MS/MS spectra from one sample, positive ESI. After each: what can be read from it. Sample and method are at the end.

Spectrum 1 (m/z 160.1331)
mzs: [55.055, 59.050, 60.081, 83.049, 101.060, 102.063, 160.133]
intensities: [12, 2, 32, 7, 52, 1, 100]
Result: The ion is C8H18NO2+. Retention time: 17 s.
Peaks:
- 55.055 = C4H7+
- 59.050 = C3H7O+
- 60.081 = C3H10N+
- 83.049 = C5H7O+
- 101.060 = C5H9O2+
- 160.133 = C8H18NO2+ precursor

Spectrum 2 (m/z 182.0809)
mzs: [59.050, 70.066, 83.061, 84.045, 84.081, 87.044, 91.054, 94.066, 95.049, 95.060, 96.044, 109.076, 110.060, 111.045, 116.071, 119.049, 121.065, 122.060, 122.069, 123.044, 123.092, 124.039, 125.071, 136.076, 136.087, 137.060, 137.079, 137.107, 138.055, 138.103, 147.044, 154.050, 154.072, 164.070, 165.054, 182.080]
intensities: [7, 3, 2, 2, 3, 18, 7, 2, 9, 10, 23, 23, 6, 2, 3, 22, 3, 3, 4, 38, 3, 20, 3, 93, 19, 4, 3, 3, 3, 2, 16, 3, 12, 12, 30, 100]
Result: The ion is C9H12NO3+. Retention time: 22 s.
Peaks:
- 87.044 = C4H7O2+
- 91.054 = C7H7+
- 95.049 = C6H7O+
- 96.044 = C5H6NO+
- 110.060 = C6H8NO+
- 119.049 = C8H7O+
- 123.044 = C7H7O2+
- 124.039 = C6H6NO2+
- 136.076 = C8H10NO+
- 137.060 = C8H9O2+
- 147.044 = C9H7O2+
- 164.070 = C9H10NO2+
- 165.054 = C9H9O3+
- 182.080 = C9H12NO3+ precursor

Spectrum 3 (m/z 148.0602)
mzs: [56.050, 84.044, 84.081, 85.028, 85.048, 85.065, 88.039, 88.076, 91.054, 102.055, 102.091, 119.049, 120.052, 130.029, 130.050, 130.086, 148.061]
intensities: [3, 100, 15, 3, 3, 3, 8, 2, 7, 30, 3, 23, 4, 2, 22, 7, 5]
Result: C5H9NO4, [M+H]+: glutamic acid or an isomer (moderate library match). NC(CCC(=O)O)C(=O)O. (Organic acids and derivatives > Carboxylic acids and derivatives). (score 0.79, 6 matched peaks). Retention time: 20 s.
Peaks:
- 56.050 = C3H6N+
- 84.044 = C4H6NO+
- 85.028 = C4H5O2+
- 102.055 = C4H8NO2+
- 130.050 = C5H8NO3+
- 148.061 = C5H10NO4+ precursor

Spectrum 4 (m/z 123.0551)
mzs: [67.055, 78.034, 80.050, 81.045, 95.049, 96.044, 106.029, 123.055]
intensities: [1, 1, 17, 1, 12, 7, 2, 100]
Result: C6H6N2O, seen as [M+H]+; assigned to Nicotinamide, NC(=O)c1cccnc1. Likely class: Pyridines and derivatives. Retention time: 20 s.
Possible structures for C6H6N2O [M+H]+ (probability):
- Nicotinamide, NC(=O)c1cccnc1: 0.93
- not listed: 0.07
Peaks:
- 80.050 = C5H6N+
- 81.045 = C4H5N2+
- 96.044 = C5H6NO+
- 106.029 = C6H4NO+
- 123.055 = C6H7N2O+ precursor

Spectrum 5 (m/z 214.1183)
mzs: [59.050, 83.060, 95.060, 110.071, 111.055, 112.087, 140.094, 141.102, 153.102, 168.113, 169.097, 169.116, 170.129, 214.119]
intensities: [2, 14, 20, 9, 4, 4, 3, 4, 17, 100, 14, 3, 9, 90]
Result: The ion is C9H16N3O3+. Likely class: Carboxylic acids and derivatives. Retention time: 20 s.
Peaks:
- 83.060 = C4H7N2+
- 95.060 = C5H7N2+
- 110.071 = C5H8N3+
- 153.102 = C8H13N2O+
- 168.113 = C8H14N3O+
- 169.097 = C8H13N2O2+
- 170.129 = C8H16N3O+
- 214.119 = C9H16N3O3+ precursor

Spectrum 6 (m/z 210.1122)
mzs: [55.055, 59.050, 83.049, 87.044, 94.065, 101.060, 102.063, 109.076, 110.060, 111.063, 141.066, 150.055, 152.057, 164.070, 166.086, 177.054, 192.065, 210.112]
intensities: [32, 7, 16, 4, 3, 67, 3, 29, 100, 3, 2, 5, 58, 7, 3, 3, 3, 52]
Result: The ion is C11H16NO3+. Retention time: 21 s.
Possible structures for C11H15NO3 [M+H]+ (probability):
- 5-(4-methyl-2-oxo-1-pyridinyl)pentanoic acid, Cc1ccn(CCCCC(=O)O)c(=O)c1: 0.06
- 5-(3-methyl-2-oxo-1-pyridinyl)pentanoic acid, Cc1cccn(CCCCC(=O)O)c1=O: 0.04
- not listed: 0.90
Peaks:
- 55.055 = C4H7+
- 59.050 = C3H7O+
- 83.049 = C5H7O+
- 101.060 = C5H9O2+
- 110.060 = C6H8NO+
- 150.055 = C8H8NO2+
- 164.070 = C9H10NO2+
- 210.112 = C11H16NO3+ precursor

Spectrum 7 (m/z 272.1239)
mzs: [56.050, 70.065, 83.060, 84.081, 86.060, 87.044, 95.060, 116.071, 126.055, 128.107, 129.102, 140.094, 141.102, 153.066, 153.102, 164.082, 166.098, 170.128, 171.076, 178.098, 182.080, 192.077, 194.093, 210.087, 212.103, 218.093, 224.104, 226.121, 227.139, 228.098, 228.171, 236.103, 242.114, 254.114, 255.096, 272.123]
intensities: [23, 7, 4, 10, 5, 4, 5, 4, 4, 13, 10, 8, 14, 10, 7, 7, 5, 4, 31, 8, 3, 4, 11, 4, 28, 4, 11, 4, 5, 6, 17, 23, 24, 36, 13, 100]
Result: The ion is C11H18N3O5+. Retention time: 21 s.
Peaks:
- 56.050 = C3H6N+
- 70.065 = C4H8N+
- 83.060 = C4H7N2+
- 84.081 = C5H10N+
- 86.060 = C4H8NO+
- 87.044 = C4H7O2+
- 95.060 = C5H7N2+
- 116.071 = C5H10NO2+
- 126.055 = C6H8NO2+
- 128.107 = C7H14NO+
- 129.102 = C6H13N2O+
- 141.102 = C7H13N2O+
- 153.066 = C7H9N2O2+
- 153.102 = C8H13N2O+
- 164.082 = C8H10N3O+
- 166.098 = C8H12N3O+
- 170.128 = C8H16N3O+
- 171.076 = C7H11N2O3+
- 178.098 = C9H12N3O+
- 192.077 = C9H10N3O2+
- 194.093 = C9H12N3O2+
- 210.087 = C9H12N3O3+
- 212.103 = C9H14N3O3+
- 218.093 = C11H12N3O2+
- 228.098 = C9H14N3O4+
- 236.103 = C11H14N3O3+
- 242.114 = C10H16N3O4+
- 254.114 = C11H16N3O4+
- 255.096 = C11H15N2O5+
- 272.123 = C11H18N3O5+ precursor

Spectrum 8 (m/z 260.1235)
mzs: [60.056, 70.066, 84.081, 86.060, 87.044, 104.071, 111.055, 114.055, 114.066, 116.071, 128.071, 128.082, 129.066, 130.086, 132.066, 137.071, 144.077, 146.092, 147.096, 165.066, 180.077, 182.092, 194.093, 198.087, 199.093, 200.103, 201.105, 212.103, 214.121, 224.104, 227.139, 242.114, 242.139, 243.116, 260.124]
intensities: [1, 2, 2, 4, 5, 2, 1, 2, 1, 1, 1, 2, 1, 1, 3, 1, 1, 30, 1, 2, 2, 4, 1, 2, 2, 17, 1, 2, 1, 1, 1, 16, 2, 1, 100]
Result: The ion is C10H18N3O5+. Retention time: 18 s.
Peaks:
- 70.066 = C4H8N+
- 84.081 = C5H10N+
- 86.060 = C4H8NO+
- 87.044 = C4H7O2+
- 104.071 = C4H10NO2+
- 111.055 = C5H7N2O+
- 114.055 = C5H8NO2+
- 128.082 = C5H10N3O+
- 132.066 = C5H10NO3+
- 144.077 = C5H10N3O2+
- 146.092 = C5H12N3O2+
- 165.066 = C8H9N2O2+
- 180.077 = C8H10N3O2+
- 182.092 = C8H12N3O2+
- 194.093 = C9H12N3O2+
- 198.087 = C8H12N3O3+
- 200.103 = C8H14N3O3+
- 212.103 = C9H14N3O3+
- 242.114 = C10H16N3O4+
- 260.124 = C10H18N3O5+ precursor

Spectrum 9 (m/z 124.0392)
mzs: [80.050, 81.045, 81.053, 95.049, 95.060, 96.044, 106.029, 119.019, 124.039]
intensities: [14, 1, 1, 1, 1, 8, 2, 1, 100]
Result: The ion is C6H6NO2+. Likely class: Pyridines and derivatives. Retention time: 19 s.
Peaks:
- 80.050 = C5H6N+
- 96.044 = C5H6NO+
- 106.029 = C6H4NO+
- 124.039 = C6H6NO2+ precursor

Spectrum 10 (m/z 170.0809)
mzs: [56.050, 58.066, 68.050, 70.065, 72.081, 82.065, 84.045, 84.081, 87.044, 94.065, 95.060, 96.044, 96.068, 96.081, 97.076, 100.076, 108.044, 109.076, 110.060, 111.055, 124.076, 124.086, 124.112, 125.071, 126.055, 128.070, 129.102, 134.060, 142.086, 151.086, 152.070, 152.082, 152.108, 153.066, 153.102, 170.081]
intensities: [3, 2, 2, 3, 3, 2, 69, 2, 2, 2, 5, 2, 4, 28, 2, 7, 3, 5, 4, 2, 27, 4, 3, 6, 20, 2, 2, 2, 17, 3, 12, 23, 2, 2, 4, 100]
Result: The ion is C8H12NO3+. Retention time: 22 s.
Peaks:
- 56.050 = C3H6N+
- 72.081 = C4H10N+
- 84.045 = C4H6NO+
- 96.081 = C6H10N+
- 100.076 = C5H10NO+
- 108.044 = C6H6NO+
- 110.060 = C6H8NO+
- 124.076 = C7H10NO+
- 126.055 = C6H8NO2+
- 142.086 = C7H12NO2+
- 152.070 = C8H10NO2+
- 170.081 = C8H12NO3+ precursor

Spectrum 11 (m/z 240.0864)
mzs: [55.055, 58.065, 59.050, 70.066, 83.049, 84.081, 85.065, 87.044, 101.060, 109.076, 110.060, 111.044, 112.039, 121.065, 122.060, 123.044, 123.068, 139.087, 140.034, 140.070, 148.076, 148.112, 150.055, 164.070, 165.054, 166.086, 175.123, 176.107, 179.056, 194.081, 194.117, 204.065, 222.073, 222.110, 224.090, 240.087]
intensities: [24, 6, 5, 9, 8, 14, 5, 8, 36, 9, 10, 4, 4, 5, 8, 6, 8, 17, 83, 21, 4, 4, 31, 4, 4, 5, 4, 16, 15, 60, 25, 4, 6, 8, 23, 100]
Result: Likely formula C11H13NO5 ([M+H]+, ion C11H14NO5+). Retention time: 22 s.
Peaks:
- 55.055 = C4H7+
- 58.065 = C3H8N+
- 59.050 = C3H7O+
- 70.066 = C4H8N+
- 83.049 = C5H7O+
- 84.081 = C5H10N+
- 85.065 = C5H9O+
- 87.044 = C4H7O2+
- 101.060 = C5H9O2+
- 110.060 = C6H8NO+
- 111.044 = C6H7O2+
- 112.039 = C5H6NO2+
- 121.065 = C8H9O+
- 122.060 = C7H8NO+
- 123.044 = C7H7O2+
- 140.034 = C6H6NO3+
- 140.070 = C7H10NO2+
- 148.076 = C9H10NO+
- 150.055 = C8H8NO2+
- 164.070 = C9H10NO2+
- 165.054 = C9H9O3+
- 166.086 = C9H12NO2+
- 194.081 = C10H12NO3+
- 204.065 = C11H10NO3+
- 240.087 = C11H14NO5+ precursor

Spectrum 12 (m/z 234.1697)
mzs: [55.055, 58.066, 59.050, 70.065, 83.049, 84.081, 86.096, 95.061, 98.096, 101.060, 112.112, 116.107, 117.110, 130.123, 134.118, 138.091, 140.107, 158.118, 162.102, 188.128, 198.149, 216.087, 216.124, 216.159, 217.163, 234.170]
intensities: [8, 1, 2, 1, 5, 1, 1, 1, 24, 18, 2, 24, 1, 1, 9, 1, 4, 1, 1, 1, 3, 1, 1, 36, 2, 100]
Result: Likely formula C11H23NO4 ([M+H]+, ion C11H24NO4+). Retention time: 22 s.
Possible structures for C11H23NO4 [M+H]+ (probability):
- CC(O)CN(CCCCC(=O)O)CC(C)O (in silico): 0.11
- not listed: 0.89
Peaks:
- 55.055 = C4H7+
- 59.050 = C3H7O+
- 83.049 = C5H7O+
- 98.096 = C6H12N+
- 101.060 = C5H9O2+
- 112.112 = C7H14N+
- 116.107 = C6H14NO+
- 134.118 = C6H16NO2+
- 140.107 = C8H14NO+
- 198.149 = C11H20NO2+
- 216.159 = C11H22NO3+
- 234.170 = C11H24NO4+ precursor

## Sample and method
Source: Homo sapiens
MS platform: Q Exactive
Study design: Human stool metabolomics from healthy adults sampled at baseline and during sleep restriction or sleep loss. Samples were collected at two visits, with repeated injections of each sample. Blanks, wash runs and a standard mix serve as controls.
Time: visit 2
Material: stool
Method: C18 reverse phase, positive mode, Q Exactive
Treatment: sleep restriction/sleep loss
Extract: ethanol-water (9:1)
Dataset: ONR Primary - Stool
MassIVE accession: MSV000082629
